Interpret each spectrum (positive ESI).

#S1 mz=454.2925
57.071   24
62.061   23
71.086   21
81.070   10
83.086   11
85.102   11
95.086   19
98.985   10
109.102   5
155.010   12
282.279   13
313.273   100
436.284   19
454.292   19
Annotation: lysophosphatidylethanolamine; LPE 16:0; C21H44NO7P; [M+H]+. The spectrum gives chain length, not branching or attachment site. Energy setting: 27.5.
Peaks:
57.071 = C4H9+
62.061 = C2H8NO+
71.086 = C5H11+
81.070 = C6H9+
83.086 = C6H11+
85.102 = C6H13+
95.086 = C7H11+
98.985 = H4O4P+
109.102 = C8H13+
155.010 = C3H8O5P+
282.279 = C18H36NO+
313.273 = C19H37O3+
436.284 = C21H43NO6P+ (loss of H2O)
454.292 = C21H45NO7P+ precursor

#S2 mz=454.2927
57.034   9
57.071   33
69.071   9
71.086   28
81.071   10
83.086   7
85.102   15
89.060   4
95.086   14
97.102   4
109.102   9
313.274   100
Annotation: Lipid: LPE 16:0 (C21H44NO7P, [M+H]+). Branching and the place of the chain on the backbone are not determined. Energy setting: 27.5.
Peaks:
57.034 = C3H5O+
57.071 = C4H9+
69.071 = C5H9+
71.086 = C5H11+
81.071 = C6H9+
83.086 = C6H11+
85.102 = C6H13+
95.086 = C7H11+
109.102 = C8H13+
313.274 = C19H37O3+

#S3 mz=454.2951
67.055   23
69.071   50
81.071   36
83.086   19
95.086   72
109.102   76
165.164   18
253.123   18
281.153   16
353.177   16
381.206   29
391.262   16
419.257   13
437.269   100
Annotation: Ion formula C28H40NO4+; adduct and structure open. Energy setting: 27.5.
Peaks:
67.055 = C5H7+
69.071 = C5H9+
81.071 = C6H9+
83.086 = C6H11+
95.086 = C7H11+
109.102 = C8H13+
165.164 = C12H21+
253.123 = C17H17O2+
281.153 = C19H21O2+
381.206 = C24H29O4+ (loss of C4H11N)
391.262 = C27H35O2+ (loss of CH5NO2)
419.257 = C28H35O3+ (loss of H2O + NH3)
437.269 = C28H37O4+ (loss of NH3)

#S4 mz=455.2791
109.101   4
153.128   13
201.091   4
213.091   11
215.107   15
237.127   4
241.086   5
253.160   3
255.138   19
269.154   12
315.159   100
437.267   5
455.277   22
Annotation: Ion formula C28H39O5+; adduct and structure open. Energy setting: 27.5.
Peaks:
109.101 = C8H13+
153.128 = C10H17O+
201.091 = C13H13O2+
213.091 = C14H13O2+
215.107 = C14H15O2+
241.086 = C15H13O3+
255.138 = C17H19O2+
269.154 = C18H21O2+
315.159 = C19H23O4+
437.267 = C28H37O4+ (loss of H2O)
455.277 = C28H39O5+ precursor

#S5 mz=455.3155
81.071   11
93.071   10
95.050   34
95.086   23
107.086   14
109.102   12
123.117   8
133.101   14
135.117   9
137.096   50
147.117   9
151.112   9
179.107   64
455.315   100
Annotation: Ion formula C29H43O4+; adduct and structure open. Energy setting: 27.5.
Peaks:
81.071 = C6H9+
93.071 = C7H9+
95.050 = C6H7O+
95.086 = C7H11+
107.086 = C8H11+
109.102 = C8H13+
123.117 = C9H15+
133.101 = C10H13+
135.117 = C10H15+
137.096 = C9H13O+
147.117 = C11H15+
151.112 = C10H15O+
179.107 = C11H15O2+
455.315 = C29H43O4+ precursor

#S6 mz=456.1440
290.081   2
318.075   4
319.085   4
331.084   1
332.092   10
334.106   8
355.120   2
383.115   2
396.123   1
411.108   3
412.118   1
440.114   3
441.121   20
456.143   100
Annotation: Ion formula C27H22NO6+; adduct and structure open. Energy setting: 27.5.
Peaks:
290.081 = C18H12NO3+
318.075 = C19H12NO4+
319.085 = C19H13NO4+•
332.092 = C20H14NO4+
334.106 = C20H16NO4+
355.120 = C23H17NO3+•
383.115 = C24H17NO4+•
396.123 = C25H18NO4+ (loss of C2H4O2)
412.118 = C25H18NO5+ (loss of C2H4O)
440.114 = C26H18NO6+ (loss of CH4)
441.121 = C26H19NO6+•
456.143 = C27H22NO6+ precursor

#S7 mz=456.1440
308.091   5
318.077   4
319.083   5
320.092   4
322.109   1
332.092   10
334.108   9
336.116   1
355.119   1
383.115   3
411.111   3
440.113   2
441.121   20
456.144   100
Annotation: Ion formula C27H22NO6+; adduct and structure open. Energy setting: 27.5.
Peaks:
308.091 = C18H14NO4+
318.077 = C19H12NO4+
319.083 = C19H13NO4+•
320.092 = C19H14NO4+
322.109 = C19H16NO4+
332.092 = C20H14NO4+
334.108 = C20H16NO4+
383.115 = C24H17NO4+•
411.111 = C25H17NO5+•
440.113 = C26H18NO6+ (loss of CH4)
441.121 = C26H19NO6+•
456.144 = C27H22NO6+ precursor

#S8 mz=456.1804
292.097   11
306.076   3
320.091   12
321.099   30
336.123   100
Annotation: Ion formula C28H26NO5+; adduct and structure open. Energy setting: 27.5.
Peaks:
292.097 = C18H14NO3+
320.091 = C19H14NO4+
321.099 = C19H15NO4+•
336.123 = C20H18NO4+
Possible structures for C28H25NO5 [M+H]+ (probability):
COc1ccc2c(c1OC)C(CC(=O)c1ccccc1)N1CCc3cc4c(cc3C1=C2)OCO4 (21%)
other (79%)

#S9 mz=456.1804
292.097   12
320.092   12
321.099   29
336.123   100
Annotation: Ion formula C28H26NO5+; adduct and structure open. Energy setting: 27.5.
Peaks:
292.097 = C18H14NO3+
320.092 = C19H14NO4+
321.099 = C19H15NO4+•
336.123 = C20H18NO4+
Possible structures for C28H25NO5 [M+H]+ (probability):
COc1ccc2c(c1OC)C(CC(=O)c1ccccc1)N1CCc3cc4c(cc3C1=C2)OCO4 (21%)
other (79%)

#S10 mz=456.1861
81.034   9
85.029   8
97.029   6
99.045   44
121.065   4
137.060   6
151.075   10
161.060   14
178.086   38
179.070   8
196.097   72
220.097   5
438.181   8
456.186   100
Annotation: Ion formula C21H30NO10+; adduct and structure open. Energy setting: 27.5.
Peaks:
81.034 = C5H5O+
85.029 = C4H5O2+
97.029 = C5H5O2+
99.045 = C5H7O2+
121.065 = C8H9O+
137.060 = C8H9O2+
151.075 = C9H11O2+
161.060 = C10H9O2+
178.086 = C10H12NO2+
179.070 = C10H11O3+
196.097 = C10H14NO3+
220.097 = C12H14NO3+
456.186 = C21H30NO10+ precursor

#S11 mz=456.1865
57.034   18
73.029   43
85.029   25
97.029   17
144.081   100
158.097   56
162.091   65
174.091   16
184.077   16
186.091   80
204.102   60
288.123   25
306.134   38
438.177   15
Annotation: Likely formula C21H29NO10 ([M+H]+, ion C21H30NO10+). Energy setting: 27.5.
Peaks:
57.034 = C3H5O+
73.029 = C3H5O2+
85.029 = C4H5O2+
97.029 = C5H5O2+
144.081 = C10H10N+
158.097 = C11H12N+
162.091 = C10H12NO+
174.091 = C11H12NO+
184.077 = C12H10NO+
186.091 = C12H12NO+
204.102 = C12H14NO2+
288.123 = C16H18NO4+
306.134 = C16H20NO5+
438.177 = C21H28NO9+ (loss of H2O)

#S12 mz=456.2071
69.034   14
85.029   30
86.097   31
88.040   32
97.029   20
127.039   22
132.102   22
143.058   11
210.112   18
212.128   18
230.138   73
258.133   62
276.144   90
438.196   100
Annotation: Likely formula C18H33NO12 ([M+H]+, ion C18H34NO12+). Energy setting: 27.5.
Peaks:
69.034 = C4H5O+
85.029 = C4H5O2+
86.097 = C5H12N+
88.040 = C3H6NO2+
97.029 = C5H5O2+
127.039 = C6H7O3+
132.102 = C6H14NO2+
210.112 = C11H16NO3+
212.128 = C11H18NO3+
230.138 = C11H20NO4+
258.133 = C12H20NO5+
276.144 = C12H22NO6+
438.196 = C18H32NO11+ (loss of H2O)
Possible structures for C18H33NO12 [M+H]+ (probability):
CC(C)CC(NCC1(O)OCC(O)C(OC2OC(CO)C(O)C(O)C2O)C1O)C(=O)O (23%)
CC(C)CC(NCC1(O)OC(CO)C(OC2OC(CO)C(O)C(O)C2O)C1O)C(=O)O (13%)
other (64%)

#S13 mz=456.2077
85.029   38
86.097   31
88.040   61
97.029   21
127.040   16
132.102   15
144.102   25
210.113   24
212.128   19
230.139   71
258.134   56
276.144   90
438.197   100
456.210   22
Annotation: Likely formula C18H33NO12 ([M+H]+, ion C18H34NO12+). Energy setting: 27.5.
Peaks:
85.029 = C4H5O2+
86.097 = C5H12N+
88.040 = C3H6NO2+
97.029 = C5H5O2+
127.040 = C6H7O3+
132.102 = C6H14NO2+
144.102 = C7H14NO2+
210.113 = C11H16NO3+
212.128 = C11H18NO3+
230.139 = C11H20NO4+
258.134 = C12H20NO5+
276.144 = C12H22NO6+
438.197 = C18H32NO11+ (loss of H2O)
456.210 = C18H34NO12+ precursor
Possible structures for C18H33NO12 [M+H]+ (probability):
CC(C)CC(NCC1(O)OCC(O)C(OC2OC(CO)C(O)C(O)C2O)C1O)C(=O)O (23%)
CC(C)CC(NCC1(O)OC(CO)C(OC2OC(CO)C(O)C(O)C2O)C1O)C(=O)O (13%)
other (64%)

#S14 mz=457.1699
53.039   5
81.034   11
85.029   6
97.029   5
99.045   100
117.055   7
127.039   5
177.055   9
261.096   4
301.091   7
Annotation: Likely formula C21H28O11 ([M+H]+, ion C21H29O11+). Energy setting: 27.5.
Peaks:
53.039 = C4H5+
81.034 = C5H5O+
85.029 = C4H5O2+
97.029 = C5H5O2+
99.045 = C5H7O2+
117.055 = C5H9O3+
127.039 = C6H7O3+
177.055 = C10H9O3+

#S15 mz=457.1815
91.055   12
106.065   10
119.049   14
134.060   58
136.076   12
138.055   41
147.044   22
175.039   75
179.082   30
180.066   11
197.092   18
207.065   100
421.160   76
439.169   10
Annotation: Likely formula C20H28N2O10 ([M+H]+, ion C20H29N2O10+). Energy setting: 27.5.
Peaks:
91.055 = C7H7+
106.065 = C7H8N+
119.049 = C8H7O+
134.060 = C8H8NO+
136.076 = C8H10NO+
138.055 = C7H8NO2+
147.044 = C9H7O2+
175.039 = C10H7O3+
179.082 = C9H11N2O2+
180.066 = C9H10NO3+
197.092 = C9H13N2O3+
207.065 = C11H11O4+
421.160 = C20H25N2O8+ (loss of 2 H2O)

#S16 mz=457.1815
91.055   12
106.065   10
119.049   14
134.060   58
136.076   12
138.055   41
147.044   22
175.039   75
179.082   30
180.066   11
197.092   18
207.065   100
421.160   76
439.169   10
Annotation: Likely formula C20H28N2O10 ([M+H]+, ion C20H29N2O10+). Energy setting: 27.5.
Peaks:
91.055 = C7H7+
106.065 = C7H8N+
119.049 = C8H7O+
134.060 = C8H8NO+
136.076 = C8H10NO+
138.055 = C7H8NO2+
147.044 = C9H7O2+
175.039 = C10H7O3+
179.082 = C9H11N2O2+
180.066 = C9H10NO3+
197.092 = C9H13N2O3+
207.065 = C11H11O4+
421.160 = C20H25N2O8+ (loss of 2 H2O)

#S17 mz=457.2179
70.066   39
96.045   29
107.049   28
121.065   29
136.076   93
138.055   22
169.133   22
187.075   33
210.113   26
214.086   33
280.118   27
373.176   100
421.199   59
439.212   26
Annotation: Likely formula C21H32N2O9 ([M+H]+, ion C21H33N2O9+). Energy setting: 27.5.
Peaks:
70.066 = C4H8N+
96.045 = C5H6NO+
107.049 = C7H7O+
121.065 = C8H9O+
136.076 = C8H10NO+
138.055 = C7H8NO2+
169.133 = C9H17N2O+
187.075 = C12H11O2+
210.113 = C11H16NO3+
214.086 = C13H12NO2+
280.118 = C14H18NO5+
373.176 = C20H25N2O5+ (loss of CH8O4)

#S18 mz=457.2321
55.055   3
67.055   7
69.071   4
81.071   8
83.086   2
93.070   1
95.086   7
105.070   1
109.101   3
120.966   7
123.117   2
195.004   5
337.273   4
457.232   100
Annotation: [M+Na]+ of LPA 18:2, C21H39O7P. Energy setting: 27.5.
Peaks:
55.055 = C4H7+
67.055 = C5H7+
69.071 = C5H9+
81.071 = C6H9+
83.086 = C6H11+
93.070 = C7H9+
95.086 = C7H11+
105.070 = C8H9+
109.101 = C8H13+
123.117 = C9H15+
195.004 = C3H9NaO6P+
457.232 = C21H39NaO7P+ precursor

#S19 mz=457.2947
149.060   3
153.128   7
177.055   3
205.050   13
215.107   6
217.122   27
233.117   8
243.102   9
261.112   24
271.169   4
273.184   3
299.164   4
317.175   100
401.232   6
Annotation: Ion formula C28H41O5+; adduct and structure open. Energy setting: 27.5.
Peaks:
153.128 = C10H17O+
205.050 = C11H9O4+
215.107 = C14H15O2+
217.122 = C14H17O2+
233.117 = C14H17O3+
243.102 = C15H15O3+
261.112 = C15H17O4+
317.175 = C19H25O4+
401.232 = C24H33O5+ (loss of C4H8)

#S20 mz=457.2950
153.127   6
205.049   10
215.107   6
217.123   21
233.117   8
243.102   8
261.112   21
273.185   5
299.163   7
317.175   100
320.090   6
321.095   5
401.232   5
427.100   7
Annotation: Ion formula C28H41O5+; adduct and structure open. Energy setting: 27.5.
Peaks:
153.127 = C10H17O+
205.049 = C11H9O4+
215.107 = C14H15O2+
217.123 = C14H17O2+
233.117 = C14H17O3+
243.102 = C15H15O3+
261.112 = C15H17O4+
273.185 = C18H25O2+
299.163 = C19H23O3+
317.175 = C19H25O4+
401.232 = C24H33O5+ (loss of C4H8)

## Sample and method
Organism listed for the study: Coptis chinensis
Acquired on: Q Exactive
Dataset: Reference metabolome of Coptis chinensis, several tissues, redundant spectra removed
